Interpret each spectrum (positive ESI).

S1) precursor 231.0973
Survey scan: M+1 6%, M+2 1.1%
70.066 [100] [C4H8N+]
231.098 [29] [precursor]
Best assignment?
Ion formula C9H15N2O5+; adduct and structure open. Confidence 0.96. Eluted at 12.4 min.

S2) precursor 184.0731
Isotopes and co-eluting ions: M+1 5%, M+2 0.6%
56.050 [1]
60.082 [9] [C3H10N+]
71.074 [9]
86.097 [37] [C5H12N+ (loss of H3PO4)]
98.985 [15] [H4O4P+ (loss of C5H11N)]
104.107 [2] [C5H14NO+ (loss of HPO3)]
125.000 [20] [C2H6O4P+ (loss of C3H9N)]
184.073 [100] [precursor]
What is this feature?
Ion formula C5H15NO4P+; adduct and structure open. Confidence 1.00. Eluted at 12.8 min.

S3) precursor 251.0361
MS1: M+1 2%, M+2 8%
108.012 [5] [C2H6NO2S+]
126.022 [100] [C2H8NO3S+]
Annotation?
Ion formula C4H15N2O6S2+; adduct and structure open. Confidence 0.94. Eluted at 11.2 min.

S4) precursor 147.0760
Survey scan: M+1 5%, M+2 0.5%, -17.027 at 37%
56.050 [7] [C3H6N+ (loss of C2H5NO3)]
84.045 [100] [C4H6NO+ (loss of CH5NO2)]
101.071 [5] [C4H9N2O+ (loss of CH2O2)]
130.050 [70] [C5H8NO3+ (loss of NH3)]
147.076 [5] [precursor]
What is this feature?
Putatively Glutamine (C5H10N2O3, [M+H]+): C(=O)(O)C(N)CCC(=N)O. Eluted at 11.3 min.

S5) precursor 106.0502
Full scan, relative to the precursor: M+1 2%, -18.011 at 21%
60.045 [100] [C2H6NO+ (loss of CH2O2)]
70.030 [3]
88.040 [12] [C3H6NO2+ (loss of H2O)]
106.050 [4] [precursor]
Annotation?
SERINE, NC(CO)C(=O)O; C3H7NO3, [M+H]+. No standard was run. Class: Carboxylic acids and derivatives. Confidence 0.92. Eluted at 12.0 min.
Chance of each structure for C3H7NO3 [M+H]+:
  SERINE, NC(CO)C(=O)O: 92%
  none of these: 8%

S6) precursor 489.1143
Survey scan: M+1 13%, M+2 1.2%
60.081 [7] [C3H10N+ protonated trimethylamine]
71.074 [6]
86.097 [40] [C5H12N+]
98.985 [6] [H4O4P+]
104.107 [4] [C5H14NO+ choline]
125.000 [24] [C2H6O4P+]
184.073 [48] [C5H15NO4P+ phosphocholine head group]
213.872 [4]
226.082 [4] [C9H12N3O4+ (*CC1OC(n2ccc(N)nc2=O)C(O)C1O)]
264.040 [71] [C5H16NO7P2+]
280.094 [4] [C12H14N3O5+]
360.061 [13]
378.071 [10]
489.115 [100] [precursor]
Identity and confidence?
[M]+, C14H27N4O11P2, C[N+](C)(C)CCOP(=O)(O)OP(=O)(O)OCC1OC(n2ccc(N)nc2=O)C(O)C1O, Citicoline [level 2]. Eluted at 12.2 min.

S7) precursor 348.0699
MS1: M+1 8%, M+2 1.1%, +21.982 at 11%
97.029 [5] [C5H5O2+]
119.036 [3] [C5H3N4+]
136.062 [100] [C5H6N5+]
348.071 [39] [precursor]
Which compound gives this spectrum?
adenosine 5'-monophosphate, C10H14N5O7P, [M+H]+, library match (level 2). SMILES Nc1ncnc2c1ncn2C1OC(COP(=O)(O)O)C(O)C1O Could also be 3'-AMP (Nc1ncnc2c1ncn2C1OC(CO)C(OP(=O)(O)O)C1O). Eluted at 10.6 min.

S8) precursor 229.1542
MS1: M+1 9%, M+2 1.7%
58.066 [3] [C3H8N+]
60.082 [3] [C3H10N+]
70.066 [52] [C4H8N+]
96.081 [3] [C6H10N+]
132.066 [4] [C5H10NO3+ (loss of C6H11N)]
142.086 [7] [C7H12NO2+ (loss of C4H9NO)]
214.961 [3]
229.155 [100] [precursor]
Annotation?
Ion formula C11H21N2O3+; adduct and structure open. Confidence 0.99. Eluted at 9.4 min.
Chance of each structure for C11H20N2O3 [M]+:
  Tmap, CC(C(=O)N1CCCC1C(=O)[O-])[N+](C)(C)C: 30%
  none of these: 70%

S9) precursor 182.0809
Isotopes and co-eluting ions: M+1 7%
91.055 [51] [C7H7+ (loss of C2H5NO3)]
95.050 [20] [C6H7O+ (loss of C3H5NO2)]
107.049 [4] [C7H7O+ (loss of C2H5NO2)]
119.049 [24] [C8H7O+ (loss of CH5NO2)]
123.044 [29] [C7H7O2+ (loss of C2H5NO)]
136.076 [100] [C8H10NO+ (loss of CH2O2)]
147.044 [18] [C9H7O2+ (loss of H2O + NH3)]
165.055 [66] [C9H9O3+ (loss of NH3)]
182.081 [9] [precursor]
What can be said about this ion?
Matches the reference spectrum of Tyrosine. Formula C9H11NO3, ion [M+H]+, structure NC(Cc1ccc(O)cc1)C(=O)O. Isomers are not excluded. Eluted at 9.3 min.

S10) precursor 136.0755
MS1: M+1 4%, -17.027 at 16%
65.039 [5] [C5H5+ (loss of C3H5NO)]
91.055 [100] [C7H7+ (loss of CH3NO)]
107.050 [9] [C7H7O+ (loss of CH3N)]
119.049 [37] [C8H7O+ (loss of NH3)]
136.076 [51] [precursor]
Identity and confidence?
Ion formula C8H10NO+; adduct and structure open. Confidence 1.00. Eluted at 9.4 min.

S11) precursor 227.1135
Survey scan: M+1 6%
83.061 [15] [C4H7N2+ (*Cc1cnc[nH]1)]
93.045 [11] [C5H5N2+]
95.061 [11] [C5H7N2+]
110.072 [100] [C5H8N3+ histidine immonium]
122.071 [8] [C6H8N3+]
152.082 [5] [C7H10N3O+ (loss of C2H5NO2)]
156.077 [53] [C6H10N3O2+ (loss of C3H5NO)]
164.082 [11] [C8H10N3O+ (loss of CH5NO2)]
180.077 [11] [C8H10N3O2+ (loss of CH5NO)]
181.108 [16] [C8H13N4O+ (loss of CH2O2)]
192.077 [4] [C9H10N3O2+ (loss of H2O + NH3)]
209.104 [6] [C9H13N4O2+ (loss of H2O)]
210.087 [55] [C9H12N3O3+ (loss of NH3)]
227.114 [34] [precursor]
Identity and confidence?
Neutral formula C9H14N4O3 ([M+H]+); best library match Carnosine, SMILES NCCC(O)=NC(Cc1cnc[nH]1)C(=O)O. Eluted at 11.8 min.

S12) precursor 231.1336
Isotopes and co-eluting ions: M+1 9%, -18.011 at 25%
70.066 [56] [C4H8N+]
79.087 [3]
84.081 [4]
90.941 [3]
116.071 [100] [C5H10NO2+]
156.103 [4]
166.073 [3]
214.910 [26]
Identity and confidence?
Ion formula C10H19N2O4+; adduct and structure open. Confidence 1.00. Eluted at 9.2 min.

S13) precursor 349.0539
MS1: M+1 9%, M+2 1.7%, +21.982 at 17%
97.029 [10] [C5H5O2+]
110.035 [4] [C4H4N3O+]
119.036 [4] [C5H3N4+]
137.046 [100] [C5H5N4O+ (*n1cnc2c(=O)[nH]cnc21)]
214.931 [6]
Which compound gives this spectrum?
[M+H]+ of Inosine-5'-monophosphate (C10H13N4O8P); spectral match. O=c1[nH]cnc2c1ncn2C1OC(COP(=O)(O)O)C(O)C1O. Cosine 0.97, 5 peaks. Eluted at 12.4 min.

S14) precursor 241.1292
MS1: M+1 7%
68.050 [6] [C4H6N+]
95.061 [5] [C5H7N2+ (*Cc1cncn1C)]
96.069 [13]
97.077 [4] [C5H9N2+ (*Cc1cncn1C)]
109.076 [29] [C6H9N2+]
124.087 [3] [C6H10N3+]
126.103 [9] [C6H12N3+]
153.067 [4] [C7H9N2O2+ (*C(Cc1cncn1C)C(=O)O)]
168.113 [3] [C8H14N3O+ (loss of C2H3NO2)]
170.092 [17] [C7H12N3O2+ (*NC(Cc1cncn1C)C(=O)O)]
180.113 [3] [C9H14N3O+ (loss of CH3NO2)]
197.139 [6] [C9H17N4O+ (loss of CO2)]
224.103 [6] [C10H14N3O3+ (loss of NH3)]
241.130 [100] [precursor]
Annotation?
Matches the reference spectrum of Anserine. Formula C10H16N4O3, ion [M+H]+, structure Cn1cncc1CC(NC(=O)CCN)C(=O)O. Isomers are not excluded. Eluted at 10.4 min.

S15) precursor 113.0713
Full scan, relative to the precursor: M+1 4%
70.066 [100] [C4H8N+ (loss of HNCO)]
86.061 [5] [C4H8NO+ (loss of HCN)]
96.081 [7]
113.071 [13] [precursor]
Annotation?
C5H9N2O+; most likely C5H8N2O as [M+H]+. No structure assigned. Confidence 0.98. Eluted at 12.2 min.

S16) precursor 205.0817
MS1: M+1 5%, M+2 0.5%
56.050 [12] [C3H6N+]
68.050 [3] [C4H6N+]
76.040 [60] [C2H6NO2+]
84.045 [100] [C4H6NO+]
96.045 [4] [C5H6NO+]
130.050 [90] [C5H8NO3+ (loss of C2H5NO2)]
142.050 [44] [C6H8NO3+ (loss of CH5NO2)]
159.077 [3] [C6H11N2O3+ (loss of CH2O2)]
188.055 [41] [C7H10NO5+ (loss of NH3)]
205.082 [22] [precursor]
Which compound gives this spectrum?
Level 2: Glutamylglycine | C7H12N2O5 | [M+H]+ | NC(CCC(=O)NCC(=O)O)C(=O)O. Eluted at 12.1 min.

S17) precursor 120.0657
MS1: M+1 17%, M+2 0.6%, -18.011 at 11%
56.050 [65] [C3H6N+ (loss of CH2O2 + H2O)]
57.034 [9] [C3H5O+ (loss of CH5NO2)]
74.061 [100] [C3H8NO+ (loss of CH2O2)]
84.045 [5] [C4H6NO+ (loss of 2 H2O)]
102.055 [18] [C4H8NO2+ (loss of H2O)]
120.066 [6] [precursor]
What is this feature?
Level 2: threonine | C4H9NO3 | [M+H]+ | CC(O)C(N)C(=O)O. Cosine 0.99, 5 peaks. Eluted at 10.5 min.

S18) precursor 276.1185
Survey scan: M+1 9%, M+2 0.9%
56.050 [8] [C3H6N+]
84.045 [84] [C4H6NO+]
101.071 [9] [C4H9N2O+]
102.055 [4]
130.050 [82] [C5H8NO3+]
147.076 [100] [C5H11N2O3+]
213.087 [4]
259.092 [4]
276.119 [28] [precursor]
Which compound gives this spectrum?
Ion formula C10H18N3O6+; adduct and structure open. Confidence 1.00. Eluted at 12.1 min.

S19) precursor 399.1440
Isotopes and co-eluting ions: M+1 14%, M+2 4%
56.050 [14] [C3H6N+]
61.011 [3] [C2H5S+]
69.034 [5] [C4H5O+]
74.024 [3] [C2H4NO2+]
97.029 [28] [C5H5O2+]
102.055 [18] [C4H8NO2+ (*CCC(N)C(=O)O)]
136.062 [50] [C5H6N5+ protonated adenine]
163.043 [3] [C6H11O3S+]
250.094 [100] [C10H12N5O3+ (*CC1OC(n2cnc3c(N)ncnc32)C(O)C1O)]
264.090 [6] [C10H18NO5S+]
298.097 [25] [C11H16N5O3S+]
399.145 [36] [precursor]
Which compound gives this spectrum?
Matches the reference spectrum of S-adenosyl-L-methionine. Formula C15H23N6O5S, ion [M]+, structure C[S+](CCC(N)C(=O)O)CC1OC(n2cnc3c(N)ncnc32)C(O)C1O. Eluted at 12.2 min.

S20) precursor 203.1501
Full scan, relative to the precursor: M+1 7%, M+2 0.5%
70.066 [61] [C4H8N+]
71.061 [20] [C3H7N2+]
88.087 [14] [C3H10N3+]
115.087 [7] [C5H11N2O+ (loss of C3H8N2O)]
116.071 [23] [C5H10NO2+ (loss of C3H9N3)]
133.098 [9] [C5H13N2O2+ (loss of C3H6N2)]
158.093 [4]
158.129 [9] [C7H16N3O+ (loss of CH3NO)]
172.108 [16] [C7H14N3O2+ (loss of CH5N)]
203.150 [100] [precursor]
Which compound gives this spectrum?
Putatively Symmetric dimethylarginine (C8H18N4O2, [M+H]+): NC(CCCNC(=NC)NC)C(=O)O Alternative with the same formula: N,N-dimethylarginine (CN(C)C(=N)NCCCC(N)C(=O)O). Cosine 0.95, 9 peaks. Eluted at 15.9 min.

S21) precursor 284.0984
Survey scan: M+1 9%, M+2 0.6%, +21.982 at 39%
110.035 [5] [C4H4N3O+]
135.030 [12] [C5H3N4O+]
152.057 [100] [C5H6N5O+]
153.041 [10] [C5H5N4O2+]
Best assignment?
C10H14N5O5+; most likely C10H13N5O5 as [M+H]+. No structure assigned. Confidence 1.00. Eluted at 8.8 min.
Chance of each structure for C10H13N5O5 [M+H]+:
  Guanosine, Nc1nc2c(ncn2C2OC(CO)C(O)C2O)c(=O)[nH]1: 43%
  none of these: 57%

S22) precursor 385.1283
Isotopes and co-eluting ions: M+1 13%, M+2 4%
88.022 [62] [C3H6NS+]
119.035 [4] [C5H3N4+]
134.027 [69] [C4H8NO2S+ (*SCCC(N)C(=O)O)]
136.062 [100] [C5H6N5+ protonated adenine]
250.074 [23] [C9H16NO5S+ (*C1OC(CSCCC(N)C(=O)O)C(O)C1O)]
385.129 [57] [precursor]
What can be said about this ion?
C14H20N6O5S, seen as [M+H]+. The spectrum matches S-adenosylhomocysteine, c1(N)ncnc2c1ncn2C1OC(CSCCC(N)C(=O)O)C(O)C1O (MSI level 2). Eluted at 9.8 min.

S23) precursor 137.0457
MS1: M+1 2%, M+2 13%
94.040 [9] [C4H4N3+ (loss of HNCO)]
99.994 [6]
110.035 [14] [C4H4N3O+ (loss of HCN)]
111.998 [8]
119.035 [9] [C5H3N4+ (loss of H2O)]
137.046 [100] [precursor]
Best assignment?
C5H5N4O+; most likely C5H4N4O as [M+H]+. No structure assigned. Confidence 0.87. Eluted at 9.1 min.
Chance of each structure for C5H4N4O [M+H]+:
  Hypoxanthine, Oc1ncnc2nc[nH]c12: 38%
  Allopurinol, Oc1ncnc2n[nH]cc12: 18%
  3-hydroxyimidazo[4,5-b]pyrazine, On1cnc2nccnc21: 12%
  none of these: 32%

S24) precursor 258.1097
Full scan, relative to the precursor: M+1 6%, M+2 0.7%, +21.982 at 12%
60.082 [11] [C3H10N+]
71.074 [6]
86.097 [16] [C5H12N+]
98.985 [8] [H4O4P+]
104.107 [100] [C5H14NO+]
125.000 [14] [C2H6O4P+]
184.073 [5] [C5H15NO4P+ (loss of C3H6O2)]
214.245 [6]
258.110 [42] [precursor]
Annotation?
[M+H]+ of Glycero-3-phosphocholine (C8H20NO6P); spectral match. C[N+](C)(C)CCOP(=O)([O-])OCC(O)CO. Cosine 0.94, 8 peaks. Eluted at 10.6 min.

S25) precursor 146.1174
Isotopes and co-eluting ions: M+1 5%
60.082 [59] [C3H10N+ (loss of C4H6O2)]
87.045 [100] [C4H7O2+ (loss of C3H9N)]
100.076 [32] [C5H10NO+ (loss of C2H6O)]
146.118 [96] [precursor]
Annotation?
Ion formula C7H16NO2+; adduct and structure open. Confidence 1.00. Eluted at 9.7 min.
Chance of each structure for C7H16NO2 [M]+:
  Acetylcholine, CC(=O)OCC[N+](C)(C)C: 42%
  Deoxycarnitine, C[N+](C)(C)CCCC(=O)O: 13%
  none of these: 45%

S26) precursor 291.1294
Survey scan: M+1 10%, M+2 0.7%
70.066 [69] [C4H8N+]
88.040 [8] [C3H6NO2+]
115.087 [6] [C5H11N2O+]
116.071 [19] [C5H10NO2+]
133.097 [12] [C5H13N2O2+]
158.056 [6] [C5H8N3O3+]
158.092 [7]
159.076 [8] [C6H11N2O3+]
162.076 [3]
176.067 [12] [C5H10N3O4+]
228.098 [6] [C9H14N3O4+ (loss of CH5NO2)]
246.109 [5] [C9H16N3O5+ (loss of CH3NO)]
273.119 [8] [C10H17N4O5+ (loss of H2O)]
291.130 [100] [precursor]
Which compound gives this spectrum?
C10H18N4O6, [M+H]+: Argininosuccinic acid or an isomer (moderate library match). N=C(NCCCC(N)C(=O)O)NC(CC(=O)O)C(=O)O. Eluted at 13.6 min.

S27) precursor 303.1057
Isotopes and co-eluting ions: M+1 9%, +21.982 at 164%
110.035 [6] [C4H4N3O+]
135.030 [10] [C5H3N4O+]
152.057 [100] [C5H6N5O+]
153.041 [9] [C5H5N4O2+]
Annotation?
Ion formula C10H11N10O2+; adduct and structure open. Confidence 0.92. Eluted at 8.6 min.

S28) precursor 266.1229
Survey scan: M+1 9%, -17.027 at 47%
69.034 [4] [C4H5O+]
70.066 [5] [C4H8N+]
86.061 [6] [C4H8NO+]
87.045 [9] [C4H7O2+]
97.029 [4] [C5H5O2+]
98.060 [9] [C5H8NO+]
116.071 [3]
120.065 [5] [C4H10NO3+]
182.081 [6] [C9H12NO3+ (loss of CH8O4)]
214.076 [12]
230.103 [18] [C10H16NO5+ (loss of 2 H2O)]
248.113 [100] [C10H18NO6+ (loss of H2O)]
266.123 [26] [precursor]
Annotation?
C10H20NO7+; most likely C10H19NO7 as [M+H]+. No structure assigned. Confidence 0.96. Eluted at 12.0 min.
Chance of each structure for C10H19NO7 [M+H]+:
  1-[(3-carboxypropyl)amino]-1-deoxy-fructofuranose, O=C(O)CCCNCC1(O)OC(CO)C(O)C1O: 12%
  O=C(O)CCCNCC1(O)OCC(O)C(O)C1O: 8%
  O=C(O)CCCNCC(=O)C(O)C(O)C(O)CO: 6%
  O=CC(NCCCC(=O)O)C(O)C(O)C(O)CO (in silico): 3%
  none of these: 71%

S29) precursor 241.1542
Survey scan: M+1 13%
53.938 [1]
58.066 [13] [C3H8N+]
70.066 [3] [C4H8N+]
80.055 [1]
84.082 [5] [C5H10N+]
98.097 [1] [C6H12N+]
128.107 [1] [C7H14NO+]
133.838 [1]
196.098 [1] [C10H14NO3+ (loss of C2H7N)]
241.155 [100] [precursor]
What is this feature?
Ion formula C12H21N2O3+; adduct and structure open. Confidence 1.00. Eluted at 9.1 min.
Chance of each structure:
  N,N-dimethyl-prolyl-proline, C[N+]1(C)CCCC1C(=O)N1CCCC1C(=O)O as [M]+: 30%
  CN(C)CCC=CC(=O)N1CCCC1C(=O)O as [M+H]+ (in silico): 3%
  none of these: 67%

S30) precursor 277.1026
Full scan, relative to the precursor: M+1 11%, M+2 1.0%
56.050 [11] [C3H6N+]
84.045 [96] [C4H6NO+]
85.029 [4] [C4H5O2+]
102.055 [21] [C4H8NO2+ (*CCC(N)C(=O)O)]
130.050 [45] [C5H8NO3+ (*C(=O)CCC(N)C(=O)O)]
148.060 [100] [C5H10NO4+ (*NC(CCC(=O)O)C(=O)O)]
168.065 [3] [C8H10NO3+]
214.071 [9] [C9H12NO5+ (loss of CH5NO2)]
260.077 [11] [C10H14NO7+ (loss of NH3)]
277.103 [39] [precursor]
Best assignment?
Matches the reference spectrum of .gamma.-Glutamyl-L-glutamic Acid. Formula C10H16N2O7, ion [M+H]+, structure C(CC(=O)NC(CCC(=O)O)C(=O)O)C(N)C(=O)O. Eluted at 13.8 min.

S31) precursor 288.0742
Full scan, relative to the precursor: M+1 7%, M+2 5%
56.050 [4]
58.066 [4] [C3H8N+]
69.034 [4]
85.029 [11] [C4H5O2+]
97.029 [13] [C5H5O2+]
126.022 [100] [C2H8NO3S+]
138.022 [14] [C3H8NO3S+]
168.033 [32] [C4H10NO4S+]
192.032 [6] [C6H10NO4S+ (loss of C2H8O4)]
204.032 [12] [C7H10NO4S+ (loss of CH8O4)]
234.043 [9] [C8H12NO5S+ (loss of 3 H2O)]
252.054 [40] [C8H14NO6S+ (loss of 2 H2O)]
270.064 [40] [C8H16NO7S+ (loss of H2O)]
288.075 [13] [precursor]
What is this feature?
C8H18NO8S+; most likely C8H17NO8S as [M+H]+. No structure assigned. Confidence 0.96. Eluted at 11.5 min.
Chance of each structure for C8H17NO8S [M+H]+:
  O=C(CNCCS(=O)(=O)O)C(O)C(O)C(O)CO: 24%
  O=CC(NCCS(=O)(=O)O)C(O)C(O)C(O)CO (in silico): 12%
  none of these: 64%

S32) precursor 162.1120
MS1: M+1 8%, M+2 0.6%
57.034 [3] [C3H5O+]
58.066 [2] [C3H8N+]
59.074 [1]
60.082 [19] [C3H10N+]
85.029 [9] [C4H5O2+ (loss of C3H11NO)]
102.092 [7] [C5H12NO+ (loss of C2H4O2)]
103.039 [17] [C4H7O3+ (loss of C3H9N)]
162.112 [100] [precursor]
Which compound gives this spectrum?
Ion formula C7H16NO3+; adduct and structure open. Confidence 1.00. Eluted at 9.6 min.

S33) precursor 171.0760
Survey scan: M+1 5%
56.050 [6] [C3H6N+]
84.045 [82] [C4H6NO+ (loss of C3H5NO2)]
130.050 [100] [C5H8NO3+ (loss of C2H3N)]
What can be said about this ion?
Ion formula C7H11N2O3+; adduct and structure open. Confidence 1.00. Eluted at 11.3 min.

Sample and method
Sample origin: Mus musculus
MS platform: Thermo Q Exactive HF hybrid Orbitrap
Preparation in this study: Retinas (six pooled per replicate) bead-homogenized, extracted with 80% methanol, dried, reconstituted in water; HILIC (SeQuant ZIC-pHILIC) LC-MS/MS on Q Exactive HF Orbitrap.
Sample metadata: method: HILIC; SeQuant ZIC-pHILIC (150 x 2.1mm, 5um); material: Retina; time: postnatal day 10; strain: C57BL/6J; treatment: vehicle (PBS); health: normal control; extract: 80% methanol
Project: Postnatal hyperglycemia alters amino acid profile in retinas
